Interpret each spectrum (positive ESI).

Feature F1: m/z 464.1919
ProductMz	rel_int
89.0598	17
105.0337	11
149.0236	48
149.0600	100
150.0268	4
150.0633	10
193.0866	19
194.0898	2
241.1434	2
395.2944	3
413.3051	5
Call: Ion C23H30NO9+, likely [M+NH4]+ of C23H26O9; structure open. Class: Benzene and substituted derivatives. (p = 0.99). Retention 4.3 min.
Ranked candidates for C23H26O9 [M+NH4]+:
  O=C(OCCOCCOC(=O)c1ccccc1C(=O)OCCOCCO)c1ccccc1 (in silico), p=23%
  something else, p=77%
Annotated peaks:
  89.0598 C4H9O2+
  105.0337 C7H5O+
  149.0236 C8H5O3+
  149.0600 C9H9O2+
  193.0866 C11H13O3+

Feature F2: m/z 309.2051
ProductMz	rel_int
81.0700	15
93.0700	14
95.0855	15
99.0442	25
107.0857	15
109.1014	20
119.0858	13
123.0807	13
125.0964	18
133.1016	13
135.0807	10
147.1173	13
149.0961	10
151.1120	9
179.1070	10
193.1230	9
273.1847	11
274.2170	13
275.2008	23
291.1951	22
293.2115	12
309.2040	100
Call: Not annotated. Retention 4.3 min.

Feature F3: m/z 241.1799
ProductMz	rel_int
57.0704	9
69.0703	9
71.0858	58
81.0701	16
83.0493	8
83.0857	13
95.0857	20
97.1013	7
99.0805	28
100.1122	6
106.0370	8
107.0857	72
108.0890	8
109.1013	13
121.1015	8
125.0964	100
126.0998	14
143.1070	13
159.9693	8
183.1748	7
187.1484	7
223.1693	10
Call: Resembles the [M+H]+ spectrum of FA 18:3;O (m/z 295.2268); the precursor differs by -C4H6. That gives C14H24O3 ([M+H]+). The link is tentative. Retention 4.2 min.
Annotated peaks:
  69.0703 C5H9+
  71.0858 C5H11+
  81.0701 C6H9+
  83.0493 C5H7O+
  83.0857 C6H11+
  95.0857 C7H11+
  97.1013 C7H13+
  99.0805 C6H11O+
  107.0857 C8H11+
  109.1013 C8H13+
  121.1015 C9H13+
  125.0964 C8H13O+
  187.1484 C14H19+
  223.1693 C14H23O2+

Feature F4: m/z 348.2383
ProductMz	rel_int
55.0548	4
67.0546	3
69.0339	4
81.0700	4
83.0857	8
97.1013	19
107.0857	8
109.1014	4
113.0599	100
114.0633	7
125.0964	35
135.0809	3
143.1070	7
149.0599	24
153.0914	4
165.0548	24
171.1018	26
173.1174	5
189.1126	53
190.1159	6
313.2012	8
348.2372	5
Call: Ion C17H34NO6+, likely [M+NH4]+ of C17H30O6; structure open. Class: Fatty Acyls. (p = 0.95). Retention 4.4 min.
Annotated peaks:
  69.0339 C4H5O+
  83.0857 C6H11+
  97.1013 C7H13+
  107.0857 C8H11+
  109.1014 C8H13+
  113.0599 C6H9O2+
  125.0964 C8H13O+
  143.1070 C8H15O2+
  149.0599 C9H9O2+
  165.0548 C9H9O3+
  171.1018 C9H15O3+
  173.1174 C9H17O3+
  189.1126 C9H17O4+
  313.2012 C17H29O5+
  348.2372 C17H34NO6+ precursor

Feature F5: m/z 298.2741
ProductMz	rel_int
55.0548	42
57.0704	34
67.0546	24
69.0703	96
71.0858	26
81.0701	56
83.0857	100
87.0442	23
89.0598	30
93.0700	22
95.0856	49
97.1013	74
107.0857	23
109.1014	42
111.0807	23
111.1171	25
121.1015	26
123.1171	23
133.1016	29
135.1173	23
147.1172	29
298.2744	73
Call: The ion is C18H36NO2+. (p = 1.00). Retention 4.1 min.
Annotated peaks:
  55.0548 C4H7+
  57.0704 C4H9+
  67.0546 C5H7+
  69.0703 C5H9+
  71.0858 C5H11+
  81.0701 C6H9+
  83.0857 C6H11+
  87.0442 C4H7O2+
  93.0700 C7H9+
  95.0856 C7H11+
  97.1013 C7H13+
  107.0857 C8H11+
  109.1014 C8H13+
  111.0807 C7H11O+
  111.1171 C8H15+
  121.1015 C9H13+
  123.1171 C9H15+
  133.1016 C10H13+
  135.1173 C10H15+
  147.1172 C11H15+
  298.2744 C18H36NO2+ precursor

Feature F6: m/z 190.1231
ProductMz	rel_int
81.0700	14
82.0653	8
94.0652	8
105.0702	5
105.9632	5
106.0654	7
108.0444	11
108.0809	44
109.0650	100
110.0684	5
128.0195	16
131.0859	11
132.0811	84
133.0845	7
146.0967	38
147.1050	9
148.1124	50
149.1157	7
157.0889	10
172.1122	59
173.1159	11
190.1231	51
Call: Ion C12H16NO+, likely [M+H]+ of C12H15NO; structure open. (p = 0.89). Retention 4.2 min.
Annotated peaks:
  81.0700 C6H9+
  82.0653 C5H8N+
  94.0652 C6H8N+
  105.0702 C8H9+
  106.0654 C7H8N+
  108.0444 C6H6NO+
  108.0809 C7H10N+
  109.0650 C7H9O+
  131.0859 C10H11+
  132.0811 C9H10N+
  146.0967 C10H12N+
  148.1124 C10H14N+
  172.1122 C12H14N+
  190.1231 C12H16NO+ precursor

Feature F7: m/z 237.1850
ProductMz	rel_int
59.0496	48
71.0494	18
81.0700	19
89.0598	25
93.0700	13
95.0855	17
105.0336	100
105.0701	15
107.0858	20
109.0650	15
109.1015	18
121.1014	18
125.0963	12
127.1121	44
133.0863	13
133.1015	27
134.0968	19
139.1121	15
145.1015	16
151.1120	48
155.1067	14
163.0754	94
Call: Ion C15H25O2+, likely [M+H]+ of C15H24O2; structure open. (p = 0.93). Retention 4.3 min.
Annotated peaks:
  59.0496 C3H7O+
  71.0494 C4H7O+
  81.0700 C6H9+
  93.0700 C7H9+
  95.0855 C7H11+
  105.0336 C7H5O+
  105.0701 C8H9+
  107.0858 C8H11+
  109.0650 C7H9O+
  109.1015 C8H13+
  121.1014 C9H13+
  125.0963 C8H13O+
  127.1121 C8H15O+
  133.1015 C10H13+
  139.1121 C9H15O+
  151.1120 C10H15O+
  155.1067 C9H15O2+

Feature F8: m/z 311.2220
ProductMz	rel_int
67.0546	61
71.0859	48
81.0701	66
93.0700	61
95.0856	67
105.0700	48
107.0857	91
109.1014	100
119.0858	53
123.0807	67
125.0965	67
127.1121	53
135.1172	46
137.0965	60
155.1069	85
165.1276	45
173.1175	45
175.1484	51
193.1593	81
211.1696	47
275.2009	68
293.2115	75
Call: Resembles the [M+H-H2O]+ spectrum of 8-hydroxy-8-(3-octyloxiran-2-yl)octanoic acid (CCCCCCCCC1OC1C(O)CCCCCCC(=O)O, m/z 297.2424); the precursor differs by +O -H2. Ion formula C18H31O4+. Treat the relationship as a lead only. Retention 4.1 min.
Annotated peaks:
  67.0546 C5H7+
  71.0859 C5H11+
  81.0701 C6H9+
  93.0700 C7H9+
  95.0856 C7H11+
  105.0700 C8H9+
  107.0857 C8H11+
  109.1014 C8H13+
  119.0858 C9H11+
  123.0807 C8H11O+
  125.0965 C8H13O+
  135.1172 C10H15+
  137.0965 C9H13O+
  155.1069 C9H15O2+
  165.1276 C11H17O+
  275.2009 C18H27O2+
  293.2115 C18H29O3+

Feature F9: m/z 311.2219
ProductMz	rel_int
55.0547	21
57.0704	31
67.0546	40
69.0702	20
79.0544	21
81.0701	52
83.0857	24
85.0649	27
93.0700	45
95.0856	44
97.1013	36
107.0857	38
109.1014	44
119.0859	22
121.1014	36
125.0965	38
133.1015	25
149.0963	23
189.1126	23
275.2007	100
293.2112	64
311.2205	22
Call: The ion is C18H31O4+. (p = 1.00). Retention 4.5 min.
Annotated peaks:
  55.0547 C4H7+
  57.0704 C4H9+
  67.0546 C5H7+
  69.0702 C5H9+
  79.0544 C6H7+
  81.0701 C6H9+
  83.0857 C6H11+
  85.0649 C5H9O+
  93.0700 C7H9+
  95.0856 C7H11+
  97.1013 C7H13+
  107.0857 C8H11+
  109.1014 C8H13+
  119.0859 C9H11+
  121.1014 C9H13+
  125.0965 C8H13O+
  133.1015 C10H13+
  149.0963 C10H13O+
  189.1126 C9H17O4+
  275.2007 C18H27O2+
  293.2112 C18H29O3+
  311.2205 C18H31O4+ precursor

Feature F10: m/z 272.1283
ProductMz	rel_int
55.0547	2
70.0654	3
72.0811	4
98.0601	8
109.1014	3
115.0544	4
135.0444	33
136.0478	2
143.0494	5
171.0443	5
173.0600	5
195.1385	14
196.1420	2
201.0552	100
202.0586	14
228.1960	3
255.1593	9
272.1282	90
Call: C16H17NO3, [M+H]+: Piperyline or an isomer (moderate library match). c1cc2c(cc1C=CC=CC(=O)N1CCCC1)OCO2. Class: Organoheterocyclic compounds > Benzodioxoles. Retention 4.2 min.
Annotated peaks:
  98.0601 C5H8NO+
  115.0544 C9H7+
  135.0444 C8H7O2+
  143.0494 C10H7O+
  171.0443 C11H7O2+
  173.0600 C11H9O2+
  201.0552 C12H9O3+
  272.1282 C16H18NO3+ precursor

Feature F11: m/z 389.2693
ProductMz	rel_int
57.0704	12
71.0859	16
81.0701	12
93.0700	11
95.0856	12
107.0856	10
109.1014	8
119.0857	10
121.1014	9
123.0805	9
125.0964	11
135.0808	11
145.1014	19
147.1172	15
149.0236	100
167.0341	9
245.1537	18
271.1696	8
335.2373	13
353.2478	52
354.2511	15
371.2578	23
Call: The ion is C24H37O4+. (p = 1.00). Retention 4.2 min.
Annotated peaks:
  57.0704 C4H9+
  71.0859 C5H11+
  81.0701 C6H9+
  93.0700 C7H9+
  95.0856 C7H11+
  107.0856 C8H11+
  109.1014 C8H13+
  119.0857 C9H11+
  121.1014 C9H13+
  123.0805 C8H11O+
  125.0964 C8H13O+
  135.0808 C9H11O+
  145.1014 C11H13+
  147.1172 C11H15+
  149.0236 C8H5O3+
  167.0341 C8H7O4+
  245.1537 C16H21O2+
  271.1696 C18H23O2+
  335.2373 C24H31O+
  353.2478 C24H33O2+
  371.2578 C24H35O3+

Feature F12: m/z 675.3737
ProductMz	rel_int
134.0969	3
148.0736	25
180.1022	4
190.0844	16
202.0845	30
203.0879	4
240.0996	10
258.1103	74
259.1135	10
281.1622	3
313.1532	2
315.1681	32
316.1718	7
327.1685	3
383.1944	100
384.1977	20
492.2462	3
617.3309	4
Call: Unknown. Retention 4.2 min.

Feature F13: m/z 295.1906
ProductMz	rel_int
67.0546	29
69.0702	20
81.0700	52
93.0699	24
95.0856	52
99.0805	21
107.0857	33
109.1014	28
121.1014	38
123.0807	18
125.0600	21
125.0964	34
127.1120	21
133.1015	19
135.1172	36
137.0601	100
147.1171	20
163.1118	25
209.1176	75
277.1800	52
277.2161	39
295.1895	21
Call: The ion is C17H27O4+. (p = 0.99). Retention 4.4 min.
Annotated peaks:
  67.0546 C5H7+
  69.0702 C5H9+
  81.0700 C6H9+
  93.0699 C7H9+
  95.0856 C7H11+
  99.0805 C6H11O+
  107.0857 C8H11+
  109.1014 C8H13+
  121.1014 C9H13+
  123.0807 C8H11O+
  125.0600 C7H9O2+
  125.0964 C8H13O+
  127.1120 C8H15O+
  133.1015 C10H13+
  135.1172 C10H15+
  137.0601 C8H9O2+
  147.1171 C11H15+
  163.1118 C11H15O+
  209.1176 C12H17O3+
  277.1800 C17H25O3+
  295.1895 C17H27O4+ precursor

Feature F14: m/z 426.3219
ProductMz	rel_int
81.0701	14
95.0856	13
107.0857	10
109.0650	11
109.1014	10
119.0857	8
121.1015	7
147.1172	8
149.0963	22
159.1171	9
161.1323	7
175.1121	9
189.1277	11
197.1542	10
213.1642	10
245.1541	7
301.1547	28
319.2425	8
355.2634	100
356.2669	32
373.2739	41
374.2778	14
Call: cholic acid, CC(CCC(=O)O)C1CCC2C3C(O)CC4CC(O)CCC4(C)C3CC(O)C12C or a close isomer (C24H40O5, [M+NH4]+). Class: Steroids and steroid derivatives. (p = 0.95). Retention 4.3 min.
Ranked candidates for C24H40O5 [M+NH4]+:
  cholic acid, CC(CCC(=O)O)C1CCC2C3C(O)CC4CC(O)CCC4(C)C3CC(O)C12C, p=43%
  Muricholic acid, CC(CCC(=O)O)C1CCC2C3C(O)C(O)C4CC(O)CCC4(C)C3CCC12C, p=10%
  CC(CCC(=O)O)C1C(O)CC2C3C(O)CC4CCCCC4(C)C3CC(O)C21C, p=7%
  CC(CCC(=O)O)C1CC(O)C2C3CCC4CC(O)CCC4(C)C3C(O)CC12C, p=5%
  1,3,12-Trihydroxycholan-24-oic acid, CC(CCC(=O)O)C1CCC2C3CCC4CC(O)CC(O)C4(C)C3CC(O)C12C, p=4%
  something else, p=31%
Annotated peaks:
  81.0701 C6H9+
  95.0856 C7H11+
  107.0857 C8H11+
  109.0650 C7H9O+
  109.1014 C8H13+
  119.0857 C9H11+
  121.1015 C9H13+
  147.1172 C11H15+
  149.0963 C10H13O+
  159.1171 C12H15+
  161.1323 C12H17+
  175.1121 C12H15O+
  189.1277 C13H17O+
  197.1542 C12H21O2+
  213.1642 C16H21+
  355.2634 C24H35O2+
  373.2739 C24H37O3+

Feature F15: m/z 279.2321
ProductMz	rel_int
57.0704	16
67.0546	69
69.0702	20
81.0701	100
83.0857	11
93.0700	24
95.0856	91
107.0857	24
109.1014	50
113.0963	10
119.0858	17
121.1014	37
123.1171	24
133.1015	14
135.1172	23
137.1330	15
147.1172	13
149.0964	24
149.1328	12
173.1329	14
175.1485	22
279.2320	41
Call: The ion is C18H31O2+. Class: Fatty Acyls. (p = 1.00). Retention 4.5 min.
Annotated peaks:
  57.0704 C4H9+
  67.0546 C5H7+
  69.0702 C5H9+
  81.0701 C6H9+
  83.0857 C6H11+
  93.0700 C7H9+
  95.0856 C7H11+
  107.0857 C8H11+
  109.1014 C8H13+
  113.0963 C7H13O+
  119.0858 C9H11+
  121.1014 C9H13+
  123.1171 C9H15+
  133.1015 C10H13+
  135.1172 C10H15+
  137.1330 C10H17+
  147.1172 C11H15+
  149.0964 C10H13O+
  149.1328 C11H17+
  175.1485 C13H19+
  279.2320 C18H31O2+ precursor

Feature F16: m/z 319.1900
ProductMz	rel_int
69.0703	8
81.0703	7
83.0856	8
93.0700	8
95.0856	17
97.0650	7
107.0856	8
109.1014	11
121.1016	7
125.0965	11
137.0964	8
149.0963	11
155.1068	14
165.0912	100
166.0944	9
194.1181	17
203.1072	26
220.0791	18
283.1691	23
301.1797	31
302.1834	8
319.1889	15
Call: The ion is C19H27O4+. (p = 1.00). Retention 4.3 min.
Annotated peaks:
  69.0703 C5H9+
  81.0703 C6H9+
  83.0856 C6H11+
  93.0700 C7H9+
  95.0856 C7H11+
  97.0650 C6H9O+
  107.0856 C8H11+
  109.1014 C8H13+
  121.1016 C9H13+
  125.0965 C8H13O+
  137.0964 C9H13O+
  149.0963 C10H13O+
  155.1068 C9H15O2+
  165.0912 C10H13O2+
  203.1072 C13H15O2+
  283.1691 C19H23O2+
  301.1797 C19H25O3+
  319.1889 C19H27O4+ precursor

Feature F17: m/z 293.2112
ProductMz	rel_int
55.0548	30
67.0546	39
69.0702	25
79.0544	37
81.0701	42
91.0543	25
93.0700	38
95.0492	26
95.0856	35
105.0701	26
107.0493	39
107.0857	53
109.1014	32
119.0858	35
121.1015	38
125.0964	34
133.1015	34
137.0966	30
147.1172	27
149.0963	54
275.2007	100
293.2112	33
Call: The ion is C18H29O3+. Class: Fatty Acyls. (p = 1.00). Retention 4.5 min.
Annotated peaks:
  55.0548 C4H7+
  67.0546 C5H7+
  69.0702 C5H9+
  79.0544 C6H7+
  81.0701 C6H9+
  91.0543 C7H7+
  93.0700 C7H9+
  95.0492 C6H7O+
  95.0856 C7H11+
  105.0701 C8H9+
  107.0493 C7H7O+
  107.0857 C8H11+
  109.1014 C8H13+
  119.0858 C9H11+
  121.1015 C9H13+
  125.0964 C8H13O+
  133.1015 C10H13+
  137.0966 C9H13O+
  147.1172 C11H15+
  149.0963 C10H13O+
  275.2007 C18H27O2+
  293.2112 C18H29O3+ precursor

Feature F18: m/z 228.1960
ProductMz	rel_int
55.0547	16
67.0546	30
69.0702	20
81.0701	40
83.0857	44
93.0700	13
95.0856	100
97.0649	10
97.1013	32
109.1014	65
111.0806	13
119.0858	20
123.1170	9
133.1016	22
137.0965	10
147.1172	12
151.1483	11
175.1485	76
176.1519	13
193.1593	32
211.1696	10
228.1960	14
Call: The ion is C13H26NO2+. (p = 1.00). Retention 4.2 min.
Annotated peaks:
  55.0547 C4H7+
  67.0546 C5H7+
  69.0702 C5H9+
  81.0701 C6H9+
  83.0857 C6H11+
  93.0700 C7H9+
  95.0856 C7H11+
  97.0649 C6H9O+
  97.1013 C7H13+
  109.1014 C8H13+
  111.0806 C7H11O+
  119.0858 C9H11+
  123.1170 C9H15+
  133.1016 C10H13+
  147.1172 C11H15+
  151.1483 C11H19+
  175.1485 C13H19+
  193.1593 C13H21O+
  211.1696 C13H23O2+
  228.1960 C13H26NO2+ precursor

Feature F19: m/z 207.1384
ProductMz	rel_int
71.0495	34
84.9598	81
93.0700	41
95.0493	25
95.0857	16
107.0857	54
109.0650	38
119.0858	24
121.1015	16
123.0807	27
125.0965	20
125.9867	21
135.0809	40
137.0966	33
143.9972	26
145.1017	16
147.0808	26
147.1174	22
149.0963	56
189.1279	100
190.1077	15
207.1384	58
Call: The ion is C13H19O2+. (p = 1.00). Retention 4.2 min.
Annotated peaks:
  71.0495 C4H7O+
  93.0700 C7H9+
  95.0493 C6H7O+
  95.0857 C7H11+
  107.0857 C8H11+
  109.0650 C7H9O+
  119.0858 C9H11+
  121.1015 C9H13+
  123.0807 C8H11O+
  125.0965 C8H13O+
  135.0809 C9H11O+
  137.0966 C9H13O+
  145.1017 C11H13+
  147.0808 C10H11O+
  147.1174 C11H15+
  149.0963 C10H13O+
  189.1279 C13H17O+
  207.1384 C13H19O2+ precursor

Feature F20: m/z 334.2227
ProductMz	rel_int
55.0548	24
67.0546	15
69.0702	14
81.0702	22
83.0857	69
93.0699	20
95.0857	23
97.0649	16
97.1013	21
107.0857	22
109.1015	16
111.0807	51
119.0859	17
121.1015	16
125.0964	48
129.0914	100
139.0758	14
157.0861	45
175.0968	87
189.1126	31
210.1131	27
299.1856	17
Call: Ion C16H32NO6+, likely [M+NH4]+ of C16H28O6; structure open. (p = 0.96). Retention 4.2 min.
Annotated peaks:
  55.0548 C4H7+
  67.0546 C5H7+
  69.0702 C5H9+
  81.0702 C6H9+
  83.0857 C6H11+
  93.0699 C7H9+
  95.0857 C7H11+
  97.0649 C6H9O+
  97.1013 C7H13+
  107.0857 C8H11+
  109.1015 C8H13+
  111.0807 C7H11O+
  119.0859 C9H11+
  121.1015 C9H13+
  125.0964 C8H13O+
  129.0914 C7H13O2+
  139.0758 C8H11O2+
  157.0861 C8H13O3+
  175.0968 C8H15O4+
  189.1126 C9H17O4+
  299.1856 C16H27O5+

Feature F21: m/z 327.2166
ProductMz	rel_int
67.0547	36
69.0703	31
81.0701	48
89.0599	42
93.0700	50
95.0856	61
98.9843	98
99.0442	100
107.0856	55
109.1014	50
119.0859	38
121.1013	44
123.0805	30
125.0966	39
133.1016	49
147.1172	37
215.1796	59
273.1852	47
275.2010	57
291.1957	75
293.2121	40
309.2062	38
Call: The ion is C18H31O5+. (p = 0.98). Retention 4.5 min.
Annotated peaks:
  67.0547 C5H7+
  69.0703 C5H9+
  81.0701 C6H9+
  93.0700 C7H9+
  95.0856 C7H11+
  99.0442 C5H7O2+
  107.0856 C8H11+
  109.1014 C8H13+
  119.0859 C9H11+
  121.1013 C9H13+
  123.0805 C8H11O+
  125.0966 C8H13O+
  133.1016 C10H13+
  147.1172 C11H15+
  215.1796 C16H23+
  273.1852 C18H25O2+
  291.1957 C18H27O3+
  309.2062 C18H29O4+

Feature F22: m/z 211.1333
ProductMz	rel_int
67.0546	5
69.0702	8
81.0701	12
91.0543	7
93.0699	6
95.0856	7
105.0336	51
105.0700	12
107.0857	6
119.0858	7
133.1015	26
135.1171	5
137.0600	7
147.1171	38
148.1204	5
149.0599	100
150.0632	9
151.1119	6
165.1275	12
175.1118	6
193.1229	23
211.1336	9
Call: The ion is C12H19O3+. (p = 1.00). Retention 4.4 min.
Annotated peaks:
  67.0546 C5H7+
  69.0702 C5H9+
  81.0701 C6H9+
  91.0543 C7H7+
  93.0699 C7H9+
  95.0856 C7H11+
  105.0336 C7H5O+
  105.0700 C8H9+
  107.0857 C8H11+
  119.0858 C9H11+
  133.1015 C10H13+
  135.1171 C10H15+
  137.0600 C8H9O2+
  147.1171 C11H15+
  149.0599 C9H9O2+
  151.1119 C10H15O+
  165.1275 C11H17O+
  175.1118 C12H15O+
  193.1229 C12H17O2+
  211.1336 C12H19O3+ precursor

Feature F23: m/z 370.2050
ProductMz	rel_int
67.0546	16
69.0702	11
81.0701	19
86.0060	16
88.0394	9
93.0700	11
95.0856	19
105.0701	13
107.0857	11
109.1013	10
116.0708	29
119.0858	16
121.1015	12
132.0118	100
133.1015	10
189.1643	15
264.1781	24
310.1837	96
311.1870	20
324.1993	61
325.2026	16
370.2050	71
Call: Ion C19H32NO4S+, likely [M+H]+ of C19H31NO4S; structure open. Class: Carboxylic acids and derivatives. (p = 0.88). Retention 4.3 min.
Annotated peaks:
  67.0546 C5H7+
  69.0702 C5H9+
  81.0701 C6H9+
  86.0060 C3H4NS+
  88.0394 C3H6NO2+
  93.0700 C7H9+
  95.0856 C7H11+
  105.0701 C8H9+
  107.0857 C8H11+
  109.1013 C8H13+
  116.0708 C5H10NO2+
  119.0858 C9H11+
  121.1015 C9H13+
  132.0118 C4H6NO2S+
  133.1015 C10H13+
  189.1643 C14H21+
  264.1781 C16H26NS+
  310.1837 C17H28NO2S+
  324.1993 C18H30NO2S+
  370.2050 C19H32NO4S+ precursor

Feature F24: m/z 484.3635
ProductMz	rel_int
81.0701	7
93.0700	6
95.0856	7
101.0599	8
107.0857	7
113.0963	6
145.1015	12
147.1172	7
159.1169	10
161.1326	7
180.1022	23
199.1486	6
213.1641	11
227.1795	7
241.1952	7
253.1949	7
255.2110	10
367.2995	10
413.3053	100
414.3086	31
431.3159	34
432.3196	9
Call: The ion is C27H50NO6+. Class: Steroids and steroid derivatives. (p = 0.99). Retention 4.5 min.
Annotated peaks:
  81.0701 C6H9+
  93.0700 C7H9+
  95.0856 C7H11+
  101.0599 C5H9O2+
  107.0857 C8H11+
  113.0963 C7H13O+
  145.1015 C11H13+
  147.1172 C11H15+
  159.1169 C12H15+
  161.1326 C12H17+
  180.1022 C10H14NO2+
  199.1486 C15H19+
  213.1641 C16H21+
  227.1795 C17H23+
  241.1952 C18H25+
  253.1949 C19H25+
  255.2110 C19H27+
  367.2995 C26H39O+
  413.3053 C27H41O3+
  431.3159 C27H43O4+

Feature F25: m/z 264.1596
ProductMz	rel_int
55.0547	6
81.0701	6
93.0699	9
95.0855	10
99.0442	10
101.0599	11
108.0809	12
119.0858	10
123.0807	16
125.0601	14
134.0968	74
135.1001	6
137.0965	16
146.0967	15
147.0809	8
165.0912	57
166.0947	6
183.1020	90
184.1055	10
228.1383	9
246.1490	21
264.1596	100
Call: The ion is C15H22NO3+. (p = 0.99). Retention 4.2 min.
Annotated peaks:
  55.0547 C4H7+
  81.0701 C6H9+
  93.0699 C7H9+
  95.0855 C7H11+
  99.0442 C5H7O2+
  101.0599 C5H9O2+
  108.0809 C7H10N+
  119.0858 C9H11+
  123.0807 C8H11O+
  125.0601 C7H9O2+
  134.0968 C9H12N+
  137.0965 C9H13O+
  146.0967 C10H12N+
  147.0809 C10H11O+
  165.0912 C10H13O2+
  183.1020 C10H15O3+
  228.1383 C15H18NO+
  246.1490 C15H20NO2+
  264.1596 C15H22NO3+ precursor

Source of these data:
Sample origin: Homo sapiens
Acquired on: Q Exactive
Study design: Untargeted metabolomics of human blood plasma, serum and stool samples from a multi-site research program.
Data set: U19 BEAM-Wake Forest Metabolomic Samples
